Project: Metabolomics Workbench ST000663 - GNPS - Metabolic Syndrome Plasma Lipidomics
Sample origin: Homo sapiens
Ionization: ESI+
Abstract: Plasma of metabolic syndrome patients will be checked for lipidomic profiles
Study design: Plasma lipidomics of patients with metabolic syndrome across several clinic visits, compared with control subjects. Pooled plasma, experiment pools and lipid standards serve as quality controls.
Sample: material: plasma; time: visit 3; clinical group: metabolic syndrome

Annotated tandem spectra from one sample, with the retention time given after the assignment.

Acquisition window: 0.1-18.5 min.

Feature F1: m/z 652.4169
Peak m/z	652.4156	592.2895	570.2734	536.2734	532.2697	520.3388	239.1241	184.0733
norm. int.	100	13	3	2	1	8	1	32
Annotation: Ion formula C32H63NO10P+; adduct and structure open. Class: Glycerophospholipids. Eluted at 1.27 min.
Fragment ions: 652.4156 C32H63NO10P+ (precursor); 520.3388 C26H51NO7P+ loss of C6H12O3; 184.0733 C5H15NO4P+

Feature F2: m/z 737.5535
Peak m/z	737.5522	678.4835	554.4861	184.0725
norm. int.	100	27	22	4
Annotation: Likely formula C40H79N2O6P ([M+Na]+, ion C40H79N2NaO6P+). Eluted at 5.70 min.
Fragment ions: 737.5522 C40H79N2NaO6P+ (precursor); 678.4835 C37H70NNaO6P+ loss of C3H9N

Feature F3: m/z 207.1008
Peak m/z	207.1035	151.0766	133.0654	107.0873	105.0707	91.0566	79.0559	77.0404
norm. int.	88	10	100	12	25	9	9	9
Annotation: Ion formula C12H15O3+; adduct and structure open. Eluted at 1.24 min.
Fragment ions: 207.1035 C12H15O3+ (precursor); 151.0766 C9H11O2+ loss of C3H4O; 133.0654 C9H9O+ loss of C3H6O2; 105.0707 C8H9+ loss of C4H6O3

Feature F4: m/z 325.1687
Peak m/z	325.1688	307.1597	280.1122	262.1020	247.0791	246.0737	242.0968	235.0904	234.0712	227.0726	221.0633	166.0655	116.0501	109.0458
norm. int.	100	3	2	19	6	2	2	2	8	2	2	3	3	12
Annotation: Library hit: Citalopram; C20H21FN2O; [M+H]+; CN(C)CCCC1(c2ccc(F)cc2)OCc2cc(C#N)ccc21. Regioisomers cannot be ruled out by MS2. Belongs to Benzenoids > Benzene and substituted derivatives. Eluted at 0.43 min.
Fragment ions: 325.1688 C20H22FN2O+ (precursor); 307.1597 C20H20FN2+ loss of H2O; 280.1122 C18H15FNO+ loss of C2H7N; 262.1020 C18H13FN+ loss of C2H9NO; 247.0791 C17H10FN+•; 242.0968 C15H13FNO+ loss of C5H9N; 235.0904 C17H12F+ loss of C3H10N2O; 221.0633 C15H8FN+•; 109.0458 C7H6F+ fluorobenzyl

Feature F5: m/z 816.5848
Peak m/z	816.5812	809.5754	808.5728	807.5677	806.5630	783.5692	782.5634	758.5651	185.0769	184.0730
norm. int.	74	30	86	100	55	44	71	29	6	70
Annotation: Lipid: PC O-40:8 (C48H82NO7P, [M+H]+). Sum composition; the individual chains are not resolved. Eluted at 6.16 min.
Fragment ions: 782.5634 C48H79O6P+•; 758.5651 C46H79O6P+•; 184.0730 C5H15NO4P+

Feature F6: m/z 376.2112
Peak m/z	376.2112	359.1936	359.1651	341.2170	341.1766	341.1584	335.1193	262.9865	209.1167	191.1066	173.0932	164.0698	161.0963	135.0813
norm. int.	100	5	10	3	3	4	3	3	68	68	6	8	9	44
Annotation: C21H26O5, [M+NH4]+: Bisphenol A (2,3-dihydroxypropyl) glycidyl ether or an isomer (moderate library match). CC(C)(c1ccc(OCC(O)CO)cc1)c1ccc(OCC2CO2)cc1. Eluted at 0.47 min.
Fragment ions: 376.2112 C21H30NO5+ (precursor); 209.1167 C12H17O3+ loss of C9H13NO2; 191.1066 C12H15O2+ loss of C9H15NO3; 161.0963 C11H13O+; 135.0813 C9H11O+

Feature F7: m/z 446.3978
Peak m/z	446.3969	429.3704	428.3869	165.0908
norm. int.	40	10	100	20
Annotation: Best ion formula, uncertain: C29H52NO2+. Eluted at 5.10 min.
Fragment ions: 446.3969 C29H52NO2+ (precursor); 429.3704 C29H49O2+ loss of NH3; 428.3869 C29H50NO+ loss of H2O; 165.0908 C10H13O2+
Possible structures for C29H51NO2 [M+H]+ (probability): Cc1c(C)c2c(c(C)c1NO)CCC(C)(CCCC(C)CCCC(C)CCCC(C)C)O2, p=10%; Cc1c(N)c(C)c2c(c1CO)OC(C)(CCCC(C)CCCC(C)CCCC(C)C)CC2 (in silico), p=4%; other, p=86%

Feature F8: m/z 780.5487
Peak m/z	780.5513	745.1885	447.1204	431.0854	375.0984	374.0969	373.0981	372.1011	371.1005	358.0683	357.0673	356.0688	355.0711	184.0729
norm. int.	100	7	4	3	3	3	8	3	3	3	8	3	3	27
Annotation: PC 36:5, C44H78NO8P, [M+H]+; phosphatidylcholine by its class-specific fragments. Only the total of carbons and double bonds is known. Eluted at 5.53 min.
Fragment ions: 780.5513 C44H79NO8P+ (precursor); 375.0984 C19H20O6P+; 184.0729 C5H15NO4P+

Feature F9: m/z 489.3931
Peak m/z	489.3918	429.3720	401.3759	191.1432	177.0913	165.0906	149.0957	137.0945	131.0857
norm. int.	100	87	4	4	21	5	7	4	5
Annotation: Ion formula C31H53O4+; adduct and structure open. Eluted at 5.80 min.
Fragment ions: 489.3918 C31H53O4+ (precursor); 429.3720 C29H49O2+ loss of C2H4O2; 401.3759 C28H49O+ loss of C3H4O3; 191.1432 C13H19O+; 177.0913 C11H13O2+; 165.0906 C10H13O2+; 149.0957 C10H13O+; 131.0857 C10H11+

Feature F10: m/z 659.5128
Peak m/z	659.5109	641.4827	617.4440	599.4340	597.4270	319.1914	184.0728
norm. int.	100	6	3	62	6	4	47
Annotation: SM 31:2;O2, C36H71N2O6P, [M+H]+; sphingomyelin by its class-specific fragments. Eluted at 4.17 min.
Fragment ions: 659.5109 C36H72N2O6P+ (precursor); 599.4340 C33H62NO6P+•; 184.0728 C5H15NO4P+

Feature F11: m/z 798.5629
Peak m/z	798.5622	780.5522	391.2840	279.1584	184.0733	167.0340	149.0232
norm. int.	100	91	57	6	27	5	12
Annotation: Likely formula C44H80NO9P ([M+H]+, ion C44H81NO9P+). Class: Glycerophospholipids. Eluted at 4.57 min.
Fragment ions: 798.5622 C44H81NO9P+ (precursor); 780.5522 C44H79NO8P+ loss of H2O; 391.2840 C24H39O4+; 279.1584 C16H23O4+; 184.0733 C5H15NO4P+; 167.0340 C8H7O4+; 149.0232 C8H5O3+

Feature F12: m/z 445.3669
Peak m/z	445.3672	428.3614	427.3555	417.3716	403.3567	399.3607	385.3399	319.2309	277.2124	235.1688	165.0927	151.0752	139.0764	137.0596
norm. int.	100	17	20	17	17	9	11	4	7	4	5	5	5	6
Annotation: Ion formula C29H49O3+; adduct and structure open. Eluted at 5.01 min.
Fragment ions: 445.3672 C29H49O3+ (precursor); 427.3555 C29H47O2+ loss of H2O; 417.3716 C28H49O2+ loss of CO; 403.3567 C27H47O2+ loss of C2H2O; 399.3607 C28H47O+ loss of CH2O2; 235.1688 C15H23O2+; 151.0752 C9H11O2+; 139.0764 C8H11O2+; 137.0596 C8H9O2+
Possible structures for C29H48O3 [M+H]+ (probability): CC(=O)Oc1cc(C)c2c(c1)CCC(C)(CCCC(C)CCCC(C)CCCC(C)C)O2, p=10%; CC(=CCC1=C(C)C(=O)C2(C)OC2(C)C1=O)CCCC(C)CCCC(C)CCCC(C)C, p=4%; other, p=86%

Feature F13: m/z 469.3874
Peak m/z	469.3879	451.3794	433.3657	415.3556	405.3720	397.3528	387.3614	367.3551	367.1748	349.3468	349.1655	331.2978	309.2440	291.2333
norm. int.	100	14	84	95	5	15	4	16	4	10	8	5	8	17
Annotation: Likely formula C28H52O5 ([M+H]+, ion C28H53O5+). Eluted at 1.51 min.
Fragment ions: 469.3879 C28H53O5+ (precursor); 451.3794 C28H51O4+ loss of H2O; 433.3657 C28H49O3+ loss of 2 H2O; 415.3556 C28H47O2+ loss of 3 H2O; 405.3720 C27H49O2+ loss of CH2O2 + H2O; 387.3614 C27H47O+ loss of CH6O4; 367.3551 C24H47O2+ loss of C4H6O3; 349.3468 C24H45O+ loss of C4H8O4; 309.2440 C19H33O3+ loss of C9H20O2

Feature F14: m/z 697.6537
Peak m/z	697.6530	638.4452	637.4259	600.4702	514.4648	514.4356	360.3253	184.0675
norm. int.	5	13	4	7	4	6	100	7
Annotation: Ion formula C44H86N2NaO2+; adduct and structure open. Another ion of the same compound would help confirm this. Eluted at 4.60 min.

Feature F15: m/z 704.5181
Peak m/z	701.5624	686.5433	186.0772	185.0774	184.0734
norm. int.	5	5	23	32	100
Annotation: phosphatidylcholine; PC 30:1; C38H74NO8P; [M+H]+. Eluted at 5.31 min.
Fragment ions: 184.0734 C5H15NO4P+

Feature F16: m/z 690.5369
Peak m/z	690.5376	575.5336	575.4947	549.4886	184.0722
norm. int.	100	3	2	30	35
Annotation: ether phosphatidylcholine; PC O-30:1; C38H76NO7P; [M+H]+. Eluted at 6.32 min.
Fragment ions: 690.5376 C38H77NO7P+ (precursor); 549.4886 C35H65O4+ loss of C3H12NO3P; 184.0722 C9H12O4+•

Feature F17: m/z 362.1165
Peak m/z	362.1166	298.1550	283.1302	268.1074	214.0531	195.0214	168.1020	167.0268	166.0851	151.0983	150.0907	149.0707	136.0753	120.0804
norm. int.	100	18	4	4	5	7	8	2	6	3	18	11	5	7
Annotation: [M+H]+ of C17H19N3O4S. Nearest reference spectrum Omeprazole sulfone, COc1ccc2[nH]c(S(=O)(=O)Cc3ncc(C)c(OC)c3C)nc2c1; the fit is partial, so an isomer is as likely. Class: Benzimidazoles. Eluted at 0.47 min.
Fragment ions: 362.1166 C17H20N3O4S+ (precursor); 298.1550 C17H20N3O2+ loss of O2S; 283.1302 C16H17N3O2+•; 214.0531 C9H12NO3S+ loss of C8H8N2O; 195.0214 C8H7N2O2S+ loss of C9H13NO2; 168.1020 C9H14NO2+ loss of C8H6N2O2S; 151.0983 C9H13NO+•; 150.0907 C9H12NO+; 149.0707 C8H9N2O+; 136.0753 C8H10NO+; 120.0804 C8H10N+

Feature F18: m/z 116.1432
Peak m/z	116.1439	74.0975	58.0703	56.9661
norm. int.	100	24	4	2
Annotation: Likely formula C7H17N ([M+H]+, ion C7H18N+). Class: Organonitrogen compounds. Eluted at 3.43 min.
Fragment ions: 116.1439 C7H18N+ (precursor); 74.0975 C4H12N+ loss of C3H6
Possible structures for C7H17N [M+H]+ (probability): CCCN(CC)CC, p=33%; N-methyl-N-propan-2-ylpropan-2-amine, CC(C)N(C)C(C)C, p=6%; N-methyl-N-propan-2-ylpropan-1-amine, CCCN(C)C(C)C, p=6%; other, p=55%

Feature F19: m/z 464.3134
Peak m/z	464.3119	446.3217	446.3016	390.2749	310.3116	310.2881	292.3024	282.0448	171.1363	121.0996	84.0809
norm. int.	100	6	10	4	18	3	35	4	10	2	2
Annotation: Lipid LPE O-18:2 (C23H46NO6P, [M+H]+); chains and positions are not fixed. Eluted at 2.23 min.
Fragment ions: 464.3119 C23H47NO6P+ (precursor); 446.3016 C23H45NO5P+ loss of H2O; 390.2749 C20H41NO4P+ loss of C3H6O2; 310.3116 C20H40NO+ loss of C3H7O5P; 292.3024 C20H38N+ loss of C3H9O6P; 84.0809 C5H10N+

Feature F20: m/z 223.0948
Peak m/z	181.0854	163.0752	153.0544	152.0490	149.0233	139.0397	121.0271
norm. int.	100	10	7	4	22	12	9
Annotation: Ion formula C12H15O4+; adduct and structure open. Eluted at 0.42 min.
Fragment ions: 181.0854 C10H13O3+ loss of C2H2O; 163.0752 C10H11O2+ loss of C2H4O2; 153.0544 C8H9O3+ loss of C4H6O; 149.0233 C8H5O3+ loss of C4H10O; 139.0397 C7H7O3+ loss of C5H8O
Possible structures for C12H16O5 [M+H-H2O]+ (probability): CMPF, CCCc1oc(CCC(=O)O)c(C(=O)O)c1C, p=30%; other, p=70%

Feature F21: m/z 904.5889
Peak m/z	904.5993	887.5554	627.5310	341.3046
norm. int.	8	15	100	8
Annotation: Level 3: PI 38:4 | C47H83O13P | [M+NH4]+. Eluted at 6.01 min.
Fragment ions: 904.5993 C47H87NO13P+ (precursor); 341.3046 C21H41O3+

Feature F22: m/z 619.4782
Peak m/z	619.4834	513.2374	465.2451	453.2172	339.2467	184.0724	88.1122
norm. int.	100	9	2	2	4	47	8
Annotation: Fragments are those of a sphingomyelin. Mass fits SM 28:1;O2, C33H67N2O6P, as [M+H]+. Eluted at 3.62 min.
Fragment ions: 619.4834 C33H68N2O6P+ (precursor); 184.0724 C5H15NO4P+; 88.1122 C5H14N+

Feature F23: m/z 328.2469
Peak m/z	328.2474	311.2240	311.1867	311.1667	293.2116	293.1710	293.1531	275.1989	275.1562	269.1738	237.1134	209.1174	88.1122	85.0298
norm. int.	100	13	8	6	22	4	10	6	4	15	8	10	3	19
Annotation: Ion formula C18H34NO4+; adduct and structure open. Eluted at 0.51 min.
Fragment ions: 328.2474 C18H34NO4+ (precursor); 311.2240 C18H31O4+ loss of NH3; 293.2116 C18H29O3+ loss of H2O + NH3; 275.1989 C18H27O2+ loss of 2 H2O + NH3; 269.1738 C15H25O4+ loss of C3H9N; 88.1122 C5H14N+; 85.0298 C4H5O2+

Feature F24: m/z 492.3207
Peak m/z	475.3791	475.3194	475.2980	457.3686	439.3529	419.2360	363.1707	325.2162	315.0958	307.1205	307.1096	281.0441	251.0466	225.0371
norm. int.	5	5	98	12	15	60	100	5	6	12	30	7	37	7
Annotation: Likely formula C28H43O4P ([M+NH4]+, ion C28H47NO4P+). Class: Organic phosphoric acids and derivatives. Eluted at 2.31 min.
Fragment ions: 475.2980 C28H44O4P+ loss of NH3; 419.2360 C24H36O4P+ loss of C4H11N; 363.1707 C20H28O4P+ loss of C8H19N; 307.1096 C16H20O4P+ loss of C12H27N; 251.0466 C12H12O4P+
Possible structures for C28H43O4P [M+NH4]+ (probability): bis(2,4-ditert-butylphenyl) hydrogen phosphate, CC(C)(C)c1ccc(OP(=O)(O)Oc2ccc(C(C)(C)C)cc2C(C)(C)C)c(C(C)(C)C)c1, p=42%; other, p=58%

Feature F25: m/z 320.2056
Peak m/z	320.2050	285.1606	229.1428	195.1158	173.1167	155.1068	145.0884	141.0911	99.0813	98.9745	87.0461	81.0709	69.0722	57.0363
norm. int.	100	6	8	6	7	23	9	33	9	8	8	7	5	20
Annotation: Ion formula C15H30NO6+; adduct and structure open. Eluted at 0.51 min.
Fragment ions: 320.2050 C15H30NO6+ (precursor); 229.1428 C12H21O4+ loss of C3H9NO2; 173.1167 C9H17O3+ loss of C6H13NO3; 155.1068 C9H15O2+ loss of C6H15NO4; 141.0911 C8H13O2+ loss of C7H17NO4; 99.0813 C6H11O+; 81.0709 C6H9+

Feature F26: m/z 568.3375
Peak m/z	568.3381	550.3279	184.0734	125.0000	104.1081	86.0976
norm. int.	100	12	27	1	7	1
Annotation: Fragments are those of a lysophosphatidylcholine. Mass fits LPC 22:6, C30H50NO7P, as [M+H]+. Eluted at 1.30 min.
Fragment ions: 568.3381 C30H51NO7P+ (precursor); 550.3279 C30H49NO6P+ loss of H2O; 184.0734 C5H15NO4P+; 125.0000 C2H6O4P+; 104.1081 C5H14NO+; 86.0976 C5H12N+

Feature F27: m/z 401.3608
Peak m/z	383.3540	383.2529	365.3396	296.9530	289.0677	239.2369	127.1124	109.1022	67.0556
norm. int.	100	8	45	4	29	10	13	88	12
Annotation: Likely formula C24H48O4 ([M+H]+, ion C24H49O4+). Class: Fatty Acyls. Eluted at 3.69 min.
Fragment ions: 383.3540 C24H47O3+ loss of H2O; 365.3396 C24H45O2+ loss of 2 H2O; 239.2369 C16H31O+ loss of C8H18O3; 127.1124 C8H15O+; 109.1022 C8H13+

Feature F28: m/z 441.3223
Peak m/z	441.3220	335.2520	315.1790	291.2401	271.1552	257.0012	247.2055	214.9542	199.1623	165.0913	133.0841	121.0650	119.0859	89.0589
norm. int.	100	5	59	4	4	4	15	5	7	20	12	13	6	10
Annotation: Likely formula C25H44O6 ([M+H]+, ion C25H45O6+). Eluted at 1.56 min.
Fragment ions: 441.3220 C25H45O6+ (precursor); 315.1790 C16H27O6+ loss of C9H18; 271.1552 C14H23O5+ loss of C11H22O; 247.2055 C17H27O+ loss of C8H18O5; 165.0913 C10H13O2+; 121.0650 C8H9O+; 119.0859 C9H11+
Possible structures for C25H44O6 [M+H]+ (probability): CCCCCCC(C)(C)c1ccc(OCCOCCOCCOCCOCCO)cc1, p=30%; CCCCCCCCCc1ccc(OCCOCCOCCOCCOCCO)cc1, p=30%; other, p=40%

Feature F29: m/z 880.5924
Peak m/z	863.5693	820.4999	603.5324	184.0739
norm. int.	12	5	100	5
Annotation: Likely formula C45H83O13P ([M+NH4]+, ion C45H87NO13P+). Class: Glycerophospholipids. Eluted at 6.01 min.
Fragment ions: 863.5693 C45H84O13P+ loss of NH3; 603.5324 C39H71O4+; 184.0739 C5H15NO4P+

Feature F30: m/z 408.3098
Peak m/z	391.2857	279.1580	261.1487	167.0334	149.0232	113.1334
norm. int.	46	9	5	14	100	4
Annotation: Likely formula C24H38O4 ([M+NH4]+, ion C24H42NO4+). Class: Benzene and substituted derivatives. Eluted at 3.77 min.
Fragment ions: 391.2857 C24H39O4+ loss of NH3; 279.1580 C16H23O4+ loss of C8H19N; 167.0334 C8H7O4+; 149.0232 C8H5O3+; 113.1334 C8H17+
Possible structures for C24H38O4 [M+NH4]+ (probability): Bis(2-ethylhexyl) terephthalate, CCCCC(CC)COC(=O)c1ccc(C(=O)OCC(CC)CCCC)cc1, p=43%; bis(2-ethylhexyl) benzene-1,3-dicarboxylate, CCCCC(CC)COC(=O)c1cccc(C(=O)OCC(CC)CCCC)c1, p=5%; other, p=52%

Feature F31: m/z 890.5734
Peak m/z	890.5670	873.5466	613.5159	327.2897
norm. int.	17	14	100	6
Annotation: Fragments are those of a phosphatidylinositol. Mass fits PI 37:4, C46H81O13P, as [M+NH4]+. Sum composition; the individual chains are not resolved. Eluted at 5.67 min.
Fragment ions: 890.5670 C46H85NO13P+ (precursor); 873.5466 C46H82O13P+ loss of NH3; 327.2897 C20H39O3+
